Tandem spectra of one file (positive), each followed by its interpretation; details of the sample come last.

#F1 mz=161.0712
strong (>30%): 161.0714 [C9H9N2O+ precursor]
medium (5-30%): 106.0652 [C7H8N+ loss of C2HNO] 132.0684 [C8H8N2+•] 133.0757 [C8H9N2+ loss of CO]
weak (<5%): 114.9654 115.9793 134.0102 135.0400 137.9606 139.8783 145.0774
Call: Ion C9H9N2O+, likely [M+H]+ of C9H8N2O; structure open. Elutes at 172 s.

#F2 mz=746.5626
strong (>30%): 746.5616 [C37H80NO13+ precursor]
medium (5-30%): 89.0600 [C4H9O2+] 133.0856 [C6H13O3+] 177.1119 [C8H17O4+] 729.5341 [C37H77O13+ loss of NH3]
weak (<5%): 83.0846 [C6H11+] 85.1009 [C6H13+] 87.0434 [C4H7O2+] 90.0640 97.1008 [C7H13+] 99.1165 [C7H15+] 113.1328 [C8H17+] 117.0926 127.1466 131.0699 [C6H11O3+] 134.0878 145.1008 [C11H13+] 147.1171 [C11H15+] 175.0956 [C8H15O4+] 183.2116 [C13H27+] 221.1380 [C10H21O5+] 227.2383 239.1533 265.1638 271.2611 291.2336 309.1917 [C14H29O7+] 315.2914 327.1965 [C21H27O3+] 371.2279 371.2996 547.3423 671.3996 730.5377 731.5455 744.4633
Call: Ion C37H80NO13+, likely [M+NH4]+ of C37H76O13; structure open. Elutes at 411 s.
Candidates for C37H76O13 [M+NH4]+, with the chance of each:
  CCCCCCCCCCCCCOCCOCCOCCOCCOCCOCCOCCOCCOCCOCCOCCOCCO: 0.34
  CC(C)CCCCCCCCCCOCCOCCOCCOCCOCCOCCOCCOCCOCCOCCOCCOCCO: 0.06
  other: 0.60

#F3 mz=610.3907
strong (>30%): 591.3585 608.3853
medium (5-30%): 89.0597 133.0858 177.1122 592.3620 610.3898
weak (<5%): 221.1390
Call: Unknown. Elutes at 179 s.

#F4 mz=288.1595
strong (>30%): 203.0710 [C12H11O3+ loss of C5H11N] 288.1594 [C17H22NO3+ precursor]
medium (5-30%): 99.0811 [C6H11O+] 115.0534 [C9H7+] 137.0583 161.0513 171.0474 175.0759 [C11H11O2+] 189.0555 [C11H9O3+ loss of C6H13N] 204.0770
weak (<5%): 109.1010 [C8H13+] 122.0376 132.0045 136.9178 143.0444 144.0513 147.0831 152.1019 153.1286 155.0608 160.0532 166.0947 171.1432 177.1655 179.0237 188.0469 202.0986 204.1510 227.2123 228.2345 240.1147 242.1306 252.0976 262.2188 271.1827 272.2504
Call: Composition C17H22NO3+; not identified further. Elutes at 259 s.

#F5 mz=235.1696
strong (>30%): 235.1695 [C15H23O2+ precursor]
medium (5-30%): 179.1063 [C11H15O2+ from *c1cc(C=O)cc(C(C)(C)C)c1O]
weak (<5%): 123.0444 [C7H7O2+] 180.1094 219.1380 [C14H19O2+ loss of CH4]
Call: Best structure, with high confidence: 3,5-Ditert-butyl-4-hydroxybenzaldehyde, CC(C)(C)c1cc(C=O)cc(C(C)(C)C)c1O (C15H22O2, [M+H]+). Elutes at 353 s.
Candidates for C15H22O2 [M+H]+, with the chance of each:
  3,5-Ditert-butyl-4-hydroxybenzaldehyde, CC(C)(C)c1cc(C=O)cc(C(C)(C)C)c1O: 0.91
  3,5-Di-tert-butylsalicylaldehyde, CC(C)(C)c1cc(C=O)c(O)c(C(C)(C)C)c1: 0.05
  other: 0.04

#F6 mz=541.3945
strong (>30%): 117.0909 [C6H13O2+] 175.1336 [C9H19O3+] 233.1725 541.4021
medium (5-30%): 99.0845 115.0731 118.0943 121.0642 [C8H9O+] 129.0519 135.1047 143.0852 [C11H11+] 147.0491 157.1250 176.1373 208.0400 218.1353 224.1882 234.1810 251.1835 291.1495 291.2174 [C15H31O5+] 292.6939 349.2759 381.1960 383.2113 425.1009 445.0305 458.3396 459.1383 459.2102 465.4906 471.1049 486.3158 503.1469 538.6346 539.2238
Call: Best structure, with high confidence: PPG (9), CC(O)COC(C)COC(C)COC(C)COC(C)COC(C)COC(C)COC(C)COC(C)CO (C27H56O10, [M+H]+). Elutes at 282 s.
Candidates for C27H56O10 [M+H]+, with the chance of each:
  PPG (9), CC(O)COC(C)COC(C)COC(C)COC(C)COC(C)COC(C)COC(C)COC(C)CO: 0.92
  other: 0.08

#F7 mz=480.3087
strong (>30%): 339.2893 [C21H39O3+] 340.2961
medium (5-30%): 87.0444 [C4H7O2+] 96.0885 115.1148 119.0849 [C9H11+] 123.1636 124.1179 128.0709 [C6H10NO2+] 135.0910 135.1185 142.0285 151.1459 155.0072 173.1508 175.0914 175.1398 184.0697 187.0261 199.0619 199.1692 [C12H23O2+] 269.1847 304.1929 308.2936 [C20H38NO+] 339.1239 340.3387 390.1228 422.2743 436.1787 448.6841 449.1633 462.2915 463.3284 473.7986 477.7892 478.2987
Call: Precursor ion composition C23H47NO7P+; no structure assigned. Elutes at 358 s.

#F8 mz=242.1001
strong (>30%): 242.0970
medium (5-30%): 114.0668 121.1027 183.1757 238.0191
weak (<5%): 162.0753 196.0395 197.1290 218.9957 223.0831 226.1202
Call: No confident match or formula. Elutes at 54 s.

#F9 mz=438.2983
strong (>30%): 266.2839 [C18H36N+] 438.2990 [C21H45NO6P+ precursor]
medium (5-30%): 155.0108 [C3H8O5P+] 177.1644 267.2903 284.2947 [C18H38NO+] 379.2123 420.2883 [C21H43NO5P+ loss of H2O]
weak (<5%): 107.0816 285.2993 364.2618 [C18H39NO4P+ loss of C3H6O2] 380.2188 395.2548
Call: Level 3: C21H44NO6P | [M+H]+ | LPE O-16:1 or isomer. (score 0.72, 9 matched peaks). Elutes at 358 s.

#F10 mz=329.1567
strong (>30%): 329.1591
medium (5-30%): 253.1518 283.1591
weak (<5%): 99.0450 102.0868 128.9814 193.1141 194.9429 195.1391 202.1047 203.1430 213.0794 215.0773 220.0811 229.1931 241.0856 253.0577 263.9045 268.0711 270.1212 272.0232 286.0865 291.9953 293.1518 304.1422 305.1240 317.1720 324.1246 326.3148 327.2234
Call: Unassigned. Elutes at 250 s.

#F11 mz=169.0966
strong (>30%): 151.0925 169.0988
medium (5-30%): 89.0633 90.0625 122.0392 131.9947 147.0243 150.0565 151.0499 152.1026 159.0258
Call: Not annotated. Elutes at 35 s.

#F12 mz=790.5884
strong (>30%): 790.5891 [C39H84NO14+ precursor]
medium (5-30%): 89.0596 [C4H9O2+] 133.0864 [C6H13O3+] 177.1113 [C8H17O4+] 773.5688
weak (<5%): 85.1010 [C6H13+] 87.0434 [C4H7O2+] 90.0641 97.1038 99.1168 [C7H15+] 113.1300 117.0908 [C6H13O2+] 131.0697 [C6H11O3+] 134.0884 135.1018 [C6H15O3+] 161.1155 175.0786 183.2090 203.1455 221.1367 227.2357 [C15H31O+] 255.2357 271.2583 272.2721 315.2869 353.2203 371.2332 503.3084 [C22H47O12+] 548.3551 611.3687 729.5197 735.4883 746.7452 774.5603 [C38H80NO14+ loss of CH4] 775.5767 788.4718
Call: Composition C39H84NO14+; not identified further. Likely class: Organooxygen compounds. Elutes at 410 s.

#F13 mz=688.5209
strong (>30%): 688.5198 [C34H74NO12+ precursor]
medium (5-30%): 89.0593 [C4H9O2+] 133.0851 [C6H13O3+] 177.1127 [C8H17O4+] 671.4932 [C34H71O12+ loss of NH3] 672.4941
weak (<5%): 85.1001 [C6H13+] 87.0435 [C4H7O2+] 90.0633 95.0864 [C7H11+] 99.1163 [C7H15+] 113.1342 117.0908 [C6H13O2+] 127.1454 131.0732 134.0903 169.1940 [C12H25+] 175.0959 179.1313 213.2215 214.2261 221.1384 [C10H21O5+] 242.2852 [C16H36N+] 257.2490 [C16H33O2+] 289.1632 301.2714 309.1883 353.2206 371.2257 [C16H35O9+] 459.2765 503.3116 671.4261 673.4883 685.4235 685.4633 686.4529
Call: Ion C34H74NO12+, likely [M+NH4]+ of C34H70O12; structure open. Elutes at 392 s.
Candidates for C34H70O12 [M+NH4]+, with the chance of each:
  CCCCCCCCCCCCOCCOCCOCCOCCOCCOCCOCCOCCOCCOCCOCCO: 0.48
  other: 0.52

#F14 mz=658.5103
strong (>30%): 658.5096 [C33H72NO11+ precursor]
medium (5-30%): 89.0590 [C4H9O2+] 133.0857 [C6H13O3+] 177.1147 [C11H15NO+•] 641.4814 [C33H69O11+ loss of NH3] 642.4858
weak (<5%): 83.0908 85.1003 [C6H13+] 87.0423 90.0633 99.1152 111.1186 113.1315 [C8H17+] 121.0633 127.1465 134.0898 175.0913 175.1459 183.2084 184.2128 221.1382 [C10H21O5+] 227.2377 [C15H31O+] 271.2603 285.2595 315.2903 [C19H39O3+] 316.3027 327.1993 357.2826 415.2703 417.3082 459.2863 460.2813 465.3241 585.3666 643.4912 655.4969
Call: Composition C33H72NO11+; not identified further. Likely class: Organooxygen compounds. Elutes at 414 s.

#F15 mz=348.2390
strong (>30%): 95.0854 [C7H11+] 151.1481 [C11H19+] 211.1697 [C13H23O2+] 271.1918 [C15H27O4+ loss of C2H7NO2] 331.2621
medium (5-30%): 81.0687 96.0905 109.1010 [C8H13+] 121.1014 [C9H13+] 135.1170 [C10H15+] 152.1490 191.1785 [C14H23+] 192.1782 212.1677 272.1959 303.2670 332.2738
weak (<5%): 82.0732 128.0689 175.1508 267.1239 269.2082 270.9994 273.2035 304.2811 326.1105 328.1137
Call: Ion C17H34NO6+, likely [M+NH4]+ of C17H30O6; structure open. Elutes at 335 s.
Candidates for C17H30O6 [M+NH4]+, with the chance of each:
  CCCCCCCCC(OC(C)=O)C(COC(C)=O)OC(C)=O (in silico): 0.06
  (3,7-diacetyloxy-2,8-dimethylnonan-5-yl) acetate, CC(=O)OC(CC(OC(C)=O)C(C)C)CC(OC(C)=O)C(C)C: 0.05
  2,2-bis(acetyloxymethyl)nonyl acetate, CCCCCCCC(COC(C)=O)(COC(C)=O)COC(C)=O: 0.05
  other: 0.84

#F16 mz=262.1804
strong (>30%): 244.1700 [C16H22NO+ loss of H2O] 262.1809 [C16H24NO2+ precursor]
medium (5-30%): 229.1469 [C15H19NO+•] 230.1485 245.1744
weak (<5%): 173.0866 186.1283 214.1205 215.1206
Call: Ion C16H24NO2+, likely [M+H]+ of C16H23NO2; structure open. Elutes at 336 s.

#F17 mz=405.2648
strong (>30%): 323.2352 [C23H31O+ loss of CH6O4] 369.2440 [C24H33O3+ loss of 2 H2O] 387.2542 [C24H35O4+ loss of H2O]
medium (5-30%): 101.0578 132.1101 133.1015 [C10H13+] 145.1016 [C11H13+] 149.0964 [C10H13O+] 159.1138 163.1138 169.1030 197.1324 [C15H17+] 203.1269 [C10H19O4+] 211.0547 229.1562 235.1341 [C14H19O3+] 266.8524 278.0582 301.1979 305.2289 321.2124 324.2435 [C23H32O+•] 325.2402 325.2603 339.2338 [C23H31O2+ loss of CH6O3] 351.2437 353.2473 367.2141 367.2603 368.2312 371.2639 382.1451 386.2369 388.2536 403.2212 405.2618 [C24H37O5+ precursor]
Call: Composition C24H37O5+; not identified further. Elutes at 239 s.
Candidates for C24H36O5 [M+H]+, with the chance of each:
  2beta,3beta-Dihydroxy-6-oxo-5alpha-chol-7-en-24-oic acid, CC(CCC(=O)O)C1CCC2C3=CC(=O)C4CC(O)C(O)CC4(C)C3CCC21C: 0.15
  3alpha-Hydroxy-1,7-dioxo-5beta-cholan-24-oic Acid, CC(CCC(=O)O)C1CCC2C3C(=O)CC4CC(O)CC(=O)C4(C)C3CCC12C: 0.05
  other: 0.80

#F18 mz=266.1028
strong (>30%): 130.0499 [C5H8NO3+] 148.0606 [C5H10NO4+ from *NC(CCC(=O)O)C(=O)O]
medium (5-30%): 84.0442 [C4H6NO+] 91.0539 [C7H7+ benzyl/tropylium] 102.0550 [C4H8NO2+] 131.0523 220.0982 248.0918 266.1031 [C13H16NO5+ precursor]
weak (<5%): 149.0630
Call: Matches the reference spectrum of N-Phenylacetylglutamic acid. Formula C13H15NO5, ion [M+H]+, structure O=C(O)CCC(NC(=O)Cc1ccccc1)C(=O)O. A positional isomer or stereoisomer could give the same spectrum. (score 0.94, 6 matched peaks). Elutes at 151 s.

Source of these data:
Sample origin: Homo sapiens
Mass spectrometer: maXis impact HD
Sample: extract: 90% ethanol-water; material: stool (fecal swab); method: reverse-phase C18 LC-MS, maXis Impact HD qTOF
Title: American Gut Phase 1 - Metabolomics
